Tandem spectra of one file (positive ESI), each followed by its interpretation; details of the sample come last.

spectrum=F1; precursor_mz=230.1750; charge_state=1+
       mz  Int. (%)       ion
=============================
 107.0860         4
 109.1012         6  C8H13+
 111.0805         5 C7H11O+
 119.0855         6  C9H11+
 121.1012        26  C9H13+
 135.1168         8 C10H15+ (loss of C2H9NO3)
 137.0961        33 C9H13O+ (loss of C3H11NO2)
 149.1326        22 C11H17+ (loss of CH7NO3)
 153.1275         4
 159.1165         4
 177.1275        39 C12H17O+ (loss of 2 H2O + NH3)
 195.1380       100 C12H19O2+ (loss of H2O + NH3)
 212.1069        13
 213.1483        11 C12H21O3+ (loss of NH3)
Annotation: Ion C12H24NO3+, likely [M+NH4]+ of C12H20O3; structure open. Class: Lactones. Estimated probability 0.97. Retention time: 188 s.

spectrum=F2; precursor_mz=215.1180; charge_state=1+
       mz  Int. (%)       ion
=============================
  81.0701         3   C6H9+
  83.0605         8 C4H7N2+
  91.0543         5   C7H7+
  95.0855         6  C7H11+
 105.0699        51   C8H9+
 130.0653         3 C9H8N+ (loss of C4H7NO)
 133.0646         2 C9H9O+ (loss of C4H6N2)
 137.0710         3 C7H9N2O+ (loss of C6H6)
 161.1323         3
 170.0961         4 C12H12N+ (loss of CH3NO)
 176.9383         2
 179.1438         3
 187.1228         3 C12H15N2+ (loss of CO)
 215.1181       100 C13H15N2O+ precursor
Annotation: Ion C13H15N2O+, likely [M+H]+ of C13H14N2O; structure open. Estimated probability 0.85. Retention time: 189 s.

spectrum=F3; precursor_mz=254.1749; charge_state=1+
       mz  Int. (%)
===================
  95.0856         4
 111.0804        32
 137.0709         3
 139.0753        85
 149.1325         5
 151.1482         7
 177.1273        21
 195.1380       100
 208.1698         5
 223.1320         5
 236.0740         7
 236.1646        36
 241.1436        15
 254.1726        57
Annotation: Unassigned. Retention time: 176 s.

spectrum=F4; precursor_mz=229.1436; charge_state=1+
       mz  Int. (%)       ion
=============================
  81.0700        22   C6H9+
  91.0543        14   C7H7+
  95.0855         6  C7H11+
 105.0700        19   C8H9+
 107.0857         8  C8H11+
 119.0855        15  C9H11+
 121.1013        11  C9H13+
 123.1168        19  C9H15+
 147.1169       100 C11H15+ (loss of CH6O4)
 157.1015        17 C12H13+ (loss of H8O4)
 165.1275        45 C11H17O+ (loss of CH2O2 + H2O)
 175.1117        21 C12H15O+ (loss of 3 H2O)
 193.1228         9 C12H17O2+ (loss of 2 H2O)
 229.1414        82 C12H21O4+ precursor
Annotation: Tentative: FA 12:2;O2 (C12H20O4, [M+H]+). Class: fatty acid. Retention time: 191 s.

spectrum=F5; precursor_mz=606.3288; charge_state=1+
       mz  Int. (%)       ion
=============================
 116.0707        50 C5H10NO2+
 120.0809       100 C8H10N+
 169.1337        52 C9H17N2O+
 197.1286        64 C10H17N2O2+
 217.1339        72 C13H17N2O+
 245.1287        73 C14H17N2O2+
 263.1393        34 C14H19N2O3+
 267.1493        16 C17H19N2O+
 326.1865        10 C19H24N3O2+
 344.1972        30 C19H26N3O3+
 392.1974        42 C23H26N3O3+
 463.2705        30 C27H35N4O3+
 491.2657        35 C28H35N4O4+
 606.3289        26 C33H44N5O6+ precursor
Annotation: Ion C33H44N5O6+, likely [M+H]+ of C33H43N5O6; structure open. Class: Polypeptides. Estimated probability 1.00. Retention time: 172 s.
Ranked candidates for C33H43N5O6 [M+H]+: 22% CC(C)C(N)C(=O)N1CCCC1C(=O)NC(Cc1ccccc1)C(=O)NC(Cc1ccccc1)C(=O)N1CCCC1C(=O)O (in silico) | 78% other

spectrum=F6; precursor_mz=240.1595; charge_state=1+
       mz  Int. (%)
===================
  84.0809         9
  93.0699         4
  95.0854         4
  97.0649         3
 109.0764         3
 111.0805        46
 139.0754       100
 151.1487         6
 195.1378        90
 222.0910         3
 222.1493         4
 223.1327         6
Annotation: Unassigned. Retention time: 167 s.

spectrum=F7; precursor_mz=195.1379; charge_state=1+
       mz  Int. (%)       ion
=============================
  85.0650        11  C5H9O+
  93.0700        13   C7H9+
 107.0856        13 C8H11+ (loss of C4H8O2)
 109.1011        11 C8H13+ (loss of C4H6O2)
 111.0804        13 C7H11O+ (loss of C5H8O)
 119.0855        14 C9H11+ (loss of C3H8O2)
 121.1012        71 C9H13+ (loss of C3H6O2)
 135.1168        24 C10H15+ (loss of C2H4O2)
 136.0477         7
 137.0961       100 C9H13O+ (loss of C3H6O)
 149.1326        21 C11H17+ (loss of CH2O2)
 159.1169        12 C12H15+ (loss of 2 H2O)
 177.1274        33 C12H17O+ (loss of H2O)
 195.1364        18 C12H19O2+ precursor
Annotation: Ion formula C12H19O2+; adduct and structure open. Estimated probability 1.00. Retention time: 188 s.

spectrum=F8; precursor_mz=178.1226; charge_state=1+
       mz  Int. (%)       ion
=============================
  88.0215         6
  91.0542        11 C7H7+ (loss of C4H9NO)
  95.0855         1 C7H11+ (loss of C4H5NO)
 105.0697         3 C8H9+ (loss of C3H7NO)
 108.0442         2 C6H6NO+ (loss of C5H10)
 119.0491        13 C8H7O+ (loss of C3H9N)
 122.0600         4 C7H8NO+ (loss of C4H8)
 133.1012         3 C10H13+ (loss of CH3NO)
 136.0757         6 C8H10NO+ (loss of C3H6)
 136.1119         5 C9H14N+ (loss of C2H2O)
 145.0885         1
 150.1276         2 C10H16N+ (loss of CO)
 160.1111         1 C11H14N+ (loss of H2O)
 178.1224       100 C11H16NO+ precursor
Annotation: Ion C11H16NO+, likely [M+H]+ of C11H15NO; structure open. Estimated probability 0.84. Retention time: 195 s.

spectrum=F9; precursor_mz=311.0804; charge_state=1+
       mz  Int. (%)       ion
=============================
  92.0494         4 C6H6N+ (*c1ccc(N)cc1)
 108.0444        27 C6H6NO+
 110.0601         1 C6H8NO+
 127.0502         2 C5H7N2O2+
 154.0611         3 C6H8N3O2+ (*Nc1cc(OC)nc(OC)n1)
 155.0689         4
 156.0114        52 C6H6NO2S+ (*S(=O)(=O)c1ccc(N)cc1)
 156.0768        60 C6H10N3O2+ (*Nc1cc(OC)nc(OC)n1)
 173.0583         3
 218.0231        10 C6H8N3O4S+ (*S(=O)(=O)Nc1cc(OC)nc(OC)n1)
 230.0798         3
 245.1032        19 C12H13N4O2+ (loss of H2O2S)
 311.0805       100 C12H15N4O4S+ precursor
Annotation: Putatively Sulfadimethoxine (C12H14N4O4S, [M+H]+): N(c1cc(OC)nc(OC)n1)S(=O)(=O)c1ccc(N)cc1. Belongs to Benzenoids / Benzene and substituted derivatives. Retention time: 173 s.

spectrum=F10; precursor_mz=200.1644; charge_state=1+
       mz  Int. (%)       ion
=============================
  81.0701        97   C6H9+
  85.0649        49  C5H9O+
  91.0542        13   C7H7+
  95.0855       100  C7H11+
  99.0804        10 C6H11O+
 105.0699        28 C8H9+ (loss of C3H13NO2)
 119.0855        15 C9H11+ (loss of C2H11NO2)
 121.1011        14 C9H13+ (loss of C2H9NO2)
 123.1168        18 C9H15+ (loss of C2H7NO2)
 128.9508        11
 147.1169        57 C11H15+ (loss of 2 H2O + NH3)
 165.1275        43 C11H17O+ (loss of H2O + NH3)
 183.1379        22 C11H19O2+ (loss of NH3)
 200.1645        14 C11H22NO2+ precursor
Annotation: Ion formula C11H22NO2+; adduct and structure open. Estimated probability 0.96. Retention time: 177 s.

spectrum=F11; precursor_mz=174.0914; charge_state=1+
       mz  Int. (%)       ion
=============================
  91.0542        85 C7H7+ (loss of C4H5NO)
  96.0444        10 C5H6NO+ (loss of C6H6)
 129.0698         5 C10H9+ (loss of CH3NO)
 131.0856         4 C10H11+ (loss of HNCO)
 146.0964         6 C10H12N+ (loss of CO)
 156.0809         2
 157.0650         3 C11H9O+ (loss of NH3)
 174.0913       100 C11H12NO+ precursor
Annotation: Ion C11H12NO+, likely [M+H]+ of C11H11NO; structure open. Estimated probability 0.93. Retention time: 160 s.

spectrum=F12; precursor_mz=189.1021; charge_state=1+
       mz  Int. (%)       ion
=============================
  86.0602         1 C4H8NO+
  91.0543         6 C7H7+ (loss of C4H6N2O)
  94.0651         2 C6H8N+ (loss of C5H5NO)
 111.0553         1 C5H7N2O+ (loss of C6H6)
 122.0600         7 C7H8NO+ (loss of C4H5N)
 144.0808         8 C10H10N+ (loss of CH3NO)
 146.0963         1 C10H12N+ (loss of HNCO)
 147.0917         5 C9H11N2+ (loss of C2H2O)
 161.0707         2 C9H9N2O+ (loss of C2H4)
 161.1073         4 C10H13N2+ (loss of CO)
 162.0914         1 C10H12NO+ (loss of HCN)
 171.0918         2 C11H11N2+ (loss of H2O)
 172.0757        19 C11H10NO+ (loss of NH3)
 189.1023       100 C11H13N2O+ precursor
Annotation: Ion formula C11H13N2O+; adduct and structure open. Estimated probability 0.99. Retention time: 162 s.

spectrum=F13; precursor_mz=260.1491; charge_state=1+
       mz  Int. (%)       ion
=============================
 109.1013         5  C8H13+
 137.0963         6 C9H13O+
 165.0911       100 C10H13O2+ (loss of C2H9NO3)
 179.1066         3
 193.0855         5 C11H13O3+ (loss of CH9NO2)
 211.0966         7 C11H15O4+ (loss of CH7NO)
 225.1122        37 C12H17O4+ (loss of H2O + NH3)
Annotation: Ion formula C12H22NO5+; adduct and structure open. Estimated probability 1.00. Retention time: 196 s.

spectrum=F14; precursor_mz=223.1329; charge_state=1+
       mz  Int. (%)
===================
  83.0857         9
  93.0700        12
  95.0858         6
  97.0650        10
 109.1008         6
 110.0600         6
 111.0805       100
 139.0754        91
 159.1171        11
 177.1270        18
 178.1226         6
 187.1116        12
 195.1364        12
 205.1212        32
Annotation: No confident match or formula. Retention time: 166 s.

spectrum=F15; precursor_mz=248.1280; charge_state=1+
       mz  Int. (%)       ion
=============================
  82.0289       100 C4H4NO+
 125.0598        47 C7H9O2+
 146.0600         7 C9H8NO+
 161.0599        17 C10H9O2+ (loss of C4H9NO)
 166.0990        36 C10H14O2+•
 167.1068        13 C10H15O2+ (loss of C4H3NO)
 188.1069        26 C12H14NO+ (loss of C2H4O2)
 189.0547        23 C11H9O3+ (loss of C3H9N)
 202.1228        20 C13H16NO+ (loss of CH2O2)
 203.1063        32 C13H15O2+ (loss of CH3NO)
 206.0814        49 C11H12NO3+ (loss of C3H6)
 230.1172         7 C14H16NO2+ (loss of H2O)
 231.1011        14 C14H15O3+ (loss of NH3)
 248.1257        34 C14H18NO3+ precursor
Annotation: Ion C14H18NO3+, likely [M+H]+ of C14H17NO3; structure open. Estimated probability 0.95. Retention time: 165 s.

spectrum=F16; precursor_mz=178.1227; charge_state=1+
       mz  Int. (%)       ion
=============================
  88.0217         5
  91.0543        10 C7H7+ (loss of C4H9NO)
 100.0758         3 C5H10NO+ (loss of C6H6)
 105.0699         6 C8H9+ (loss of C3H7NO)
 119.0493        10 C8H7O+ (loss of C3H9N)
 119.0856         3 C9H11+ (loss of C2H5NO)
 122.0964         4 C8H12N+ (loss of C3H4O)
 129.0701         2 C10H9+ (loss of CH7NO)
 133.1013         2 C10H13+ (loss of CH3NO)
 136.0756         3 C8H10NO+ (loss of C3H6)
 147.0805        12 C10H11O+ (loss of CH5N)
 150.0913         2 C9H12NO+ (loss of C2H4)
 160.0754         2
 178.1228       100 C11H16NO+ precursor
Annotation: Ion C11H16NO+, likely [M+H]+ of C11H15NO; structure open. Estimated probability 0.79. Retention time: 169 s.
Ranked candidates for C11H15NO [M+H]+: 10% N-methyl-4-phenylbutanamide, CNC(=O)CCCc1ccccc1 | 90% other

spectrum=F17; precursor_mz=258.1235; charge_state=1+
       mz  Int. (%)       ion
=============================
 130.0654         2
 201.1021        15 C12H13N2O+ (loss of C2H3NO)
 213.1022        51 C13H13N2O+ (loss of CH3NO)
 241.0971         5 C14H13N2O2+ (loss of NH3)
 258.1242       100 C14H16N3O2+ precursor
Annotation: Ion formula C14H16N3O2+; adduct and structure open. Estimated probability 0.99. Retention time: 182 s.

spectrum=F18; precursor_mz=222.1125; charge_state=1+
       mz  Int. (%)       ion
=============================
  84.0445        16 C4H6NO+
  93.0699         4
 111.0805       100 C7H11O+
 121.0650         6  C8H9O+
 128.0343        13 C5H6NO3+ (loss of C7H10)
 152.0706         6 C8H10NO2+ (loss of C4H6O)
 152.1070         6 C9H14NO+ (loss of C3H2O2)
 166.0502         7 C8H8NO3+ (loss of C4H8)
 166.1227        42 C10H16NO+ (loss of C2O2)
 178.1229         5 C11H16NO+ (loss of CO2)
 191.0703        15 C11H11O3+ (loss of CH5N)
 194.1176        77 C11H16NO2+ (loss of CO)
 204.1017         5 C12H14NO2+ (loss of H2O)
 222.1127        58 C12H16NO3+ precursor
Annotation: Ion formula C12H16NO3+; adduct and structure open. Estimated probability 1.00. Retention time: 197 s.

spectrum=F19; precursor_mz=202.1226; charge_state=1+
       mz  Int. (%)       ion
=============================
  91.0542        13   C7H7+
 102.0914         4 C5H12NO+
 105.0699         8 C8H9+ (loss of C5H7NO)
 110.0600         4 C6H8NO+ (loss of C7H8)
 117.0697         3 C9H9+ (loss of C4H7NO)
 124.0756         6 C7H10NO+ (loss of C6H6)
 143.0859         4 C11H11+ (loss of C2H5NO)
 157.1011         4 C12H13+ (loss of CH3NO)
 159.0668         3
 160.0749         4 C10H10NO+ (loss of C3H6)
 168.0726         4
 174.1276         3 C12H16N+ (loss of CO)
 185.0955         2 C13H13O+ (loss of NH3)
 202.1222       100 C13H16NO+ precursor
Annotation: Ion formula C13H16NO+; adduct and structure open. Estimated probability 0.98. Retention time: 199 s.

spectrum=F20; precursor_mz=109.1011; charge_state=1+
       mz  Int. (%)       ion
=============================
  79.0542         6 C6H7+ (loss of C2H6)
  81.0701        35 C6H9+ (loss of C2H4)
  82.0653         2
  86.0066         9
  91.0541         1
 107.0854         3
 109.1012       100 C8H13+ precursor
Annotation: Ion formula C8H13+; adduct and structure open. Estimated probability 1.00. Retention time: 186 s.
Ranked candidates for C8H14O [M+H-H2O]+: 7% bicyclo[4.2.0]octan-1-ol, OC12CCCCC1CC2 | 3% 1-prop-1-enylcyclopentan-1-ol, CC=CC1(O)CCCC1 | 90% other

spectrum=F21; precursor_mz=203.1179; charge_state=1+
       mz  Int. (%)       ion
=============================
  80.0497         5  C5H6N+
 105.0334        16 C7H5O+ (loss of C5H10N2)
 108.0806         3 C7H10N+ (loss of C5H5NO)
 120.0809         3 C8H10N+ (loss of C4H5NO)
 136.0758         4 C8H10NO+ (loss of C4H5N)
 144.0806         4 C10H10N+ (loss of C2H5NO)
 158.0967         7 C11H12N+ (loss of CH3NO)
 161.0712         3 C9H9N2O+ (loss of C3H6)
 161.1069         3 C10H13N2+ (loss of C2H2O)
 175.0868         3 C10H11N2O+ (loss of C2H4)
 175.1232         5 C11H15N2+ (loss of CO)
 176.1071        11 C11H14NO+ (loss of HCN)
 186.0908         8 C12H12NO+ (loss of NH3)
 203.1179       100 C12H15N2O+ precursor
Annotation: Ion formula C12H15N2O+; adduct and structure open. Estimated probability 0.98. Retention time: 183 s.

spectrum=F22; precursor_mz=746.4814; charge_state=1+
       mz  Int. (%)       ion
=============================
  86.0965        56 C5H12N+
 157.1337        44 C8H17N2O+
 185.1285       100 C9H17N2O2+
 185.1647        14 C10H21N2O+
 199.1810        16 C11H23N2O+
 213.1600        19 C11H21N2O2+
 227.1761        13 C12H23N2O2+
 239.1759        23 C13H23N2O2+
 284.1965        91 C14H26N3O3+
 298.2112        17
 369.2859        11 C19H37N4O3+
 397.2809        57
 468.3180        19 C23H42N5O5+
 510.3657        13 C26H48N5O5+
Annotation: Ion C38H64N7O8+, likely [M+H]+ of C38H63N7O8; structure open. Class: Polypeptides. Estimated probability 0.99. Retention time: 197 s.

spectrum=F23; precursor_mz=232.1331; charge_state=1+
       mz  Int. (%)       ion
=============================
  82.0289       100 C4H4NO+
  84.0810         3
  95.0855         3
 113.0597         4 C6H9O2+
 121.1011         3
 131.0492         8  C9H7O+
 161.1328         4
 165.1018         3
 172.1119         2
 179.1431         7
 190.0861        86 C11H12NO2+ (loss of C3H6)
 197.1539         4
 214.1219         5 C14H16NO+ (loss of H2O)
 232.1336        32 C14H18NO2+ precursor
Annotation: Ion formula C14H18NO2+; adduct and structure open. Estimated probability 0.99. Retention time: 180 s.

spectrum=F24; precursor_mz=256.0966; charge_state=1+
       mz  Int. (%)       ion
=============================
  84.9599         5
  86.0964         5
 108.0809       100 C7H10N+
 129.1024         3
 149.0235        94 C8H5O3+
 150.0634         3
 158.9283         5
 176.9384         3
 204.9330         7
 211.1446         6
 232.9287        13
 238.0866        25 C15H12NO2+ (loss of H2O)
 239.1612         3
 250.9387         5
Annotation: Ion C15H14NO3+, likely [M+H]+ of C15H13NO3; structure open. Class: Benzene and substituted derivatives. Estimated probability 1.00. Retention time: 172 s.
Ranked candidates for C15H13NO3 [M+H]+: 9% N-m-Tolylphthalamic acid, Cc1cccc(NC(=O)c2ccccc2C(=O)O)c1 | 5% 2-[(4-methylphenyl)carbamoyl]benzoic acid, Cc1ccc(NC(=O)c2ccccc2C(=O)O)cc1 | 86% other

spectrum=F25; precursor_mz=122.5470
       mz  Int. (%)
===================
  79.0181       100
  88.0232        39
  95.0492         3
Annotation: Unassigned. Retention time: 181 s.

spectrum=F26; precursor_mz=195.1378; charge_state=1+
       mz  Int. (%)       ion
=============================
  93.0699        71   C7H9+
  95.0855        53  C7H11+
  97.1012        27 C7H13+ (loss of C5H6O2)
 107.0855        63 C8H11+ (loss of C4H8O2)
 109.1012        83 C8H13+ (loss of C4H6O2)
 111.0805        92 C7H11O+ (loss of C5H8O)
 125.0962        25 C8H13O+ (loss of C4H6O)
 135.1168        72 C10H15+ (loss of C2H4O2)
 136.1122        44
 139.0756        93 C8H11O2+ (loss of C4H8)
 149.1326       100 C11H17+ (loss of CH2O2)
 153.0914        25 C9H13O2+ (loss of C3H6)
 153.1387        29
 177.1273        34 C12H17O+ (loss of H2O)
Annotation: Ion formula C12H19O2+; adduct and structure open. Estimated probability 1.00. Retention time: 166 s.

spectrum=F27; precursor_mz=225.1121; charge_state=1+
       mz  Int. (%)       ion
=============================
  81.0701         3
  93.0700         3
  95.0855         4
 105.0700         2
 107.0856         2
 109.1013        22  C8H13+
 119.0856         3
 137.0961        17 C9H13O+ (loss of C3H4O3)
 153.0884         3
 165.0911       100 C10H13O2+ (loss of C2H4O2)
 165.1270         2
 193.0854         2
 207.1374         2
Annotation: Ion formula C12H17O4+; adduct and structure open. Estimated probability 1.00. Retention time: 195 s.

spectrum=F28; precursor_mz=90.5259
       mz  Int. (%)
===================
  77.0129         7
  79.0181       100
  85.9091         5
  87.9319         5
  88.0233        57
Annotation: Unknown. Retention time: 169 s.

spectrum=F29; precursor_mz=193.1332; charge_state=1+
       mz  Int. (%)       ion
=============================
  94.0653         7 C6H8N+ (loss of C5H9NO)
 105.0700         5 C8H9+ (loss of C3H8N2O)
 109.0762         3 C6H9N2+ (loss of C5H8O)
 120.0807         3 C8H10N+ (loss of C3H7NO)
 122.0965         2 C8H12N+ (loss of C3H5NO)
 133.1015         3 C10H13+ (loss of CH4N2O)
 134.0964         6 C9H12N+ (loss of C2H5NO)
 137.0706         5 C7H9N2O+ (loss of C4H8)
 148.1122        11 C10H14N+ (loss of CH3NO)
 151.0866         5 C8H11N2O+ (loss of C3H6)
 162.0914         3 C10H12NO+ (loss of CH5N)
 165.1387         4 C10H17N2+ (loss of CO)
 176.1070         6 C11H14NO+ (loss of NH3)
 193.1337       100 C11H17N2O+ precursor
Annotation: Ion formula C11H17N2O+; adduct and structure open. Estimated probability 0.97. Retention time: 165 s.

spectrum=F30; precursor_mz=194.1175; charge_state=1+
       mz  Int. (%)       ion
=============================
 106.0653         7 C7H8N+ (loss of C4H8O2)
 107.0490         4 C7H7O+ (loss of C4H9NO)
 135.0441        50 C8H7O2+ (loss of C3H9N)
 148.1118         2 C10H14N+ (loss of CH2O2)
 149.0602         2
 152.1069         2
 162.0552         2
 166.1227         2
 194.1176       100 C11H16NO2+ precursor
Annotation: Ion C11H16NO2+, likely [M+H]+ of C11H15NO2; structure open. Estimated probability 0.83. Retention time: 180 s.
Ranked candidates for C11H15NO2 [M+H]+: 13% 2-phenyl-2-(propylamino)acetic acid, CCCNC(C(=O)O)c1ccccc1 | 7% 2-phenyl-2-(trimethylazaniumyl)acetate, C[N+](C)(C)C(C(=O)[O-])c1ccccc1 | 80% other

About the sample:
Source: Homo sapiens
Instrument: Q Exactive
Method: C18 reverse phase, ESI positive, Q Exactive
Material: tooth powder
Clinical group: no disease reported
Extract: methanol-water (1:1)
Data set: phase2 1000 teeth
Tags: Teeth, Stains
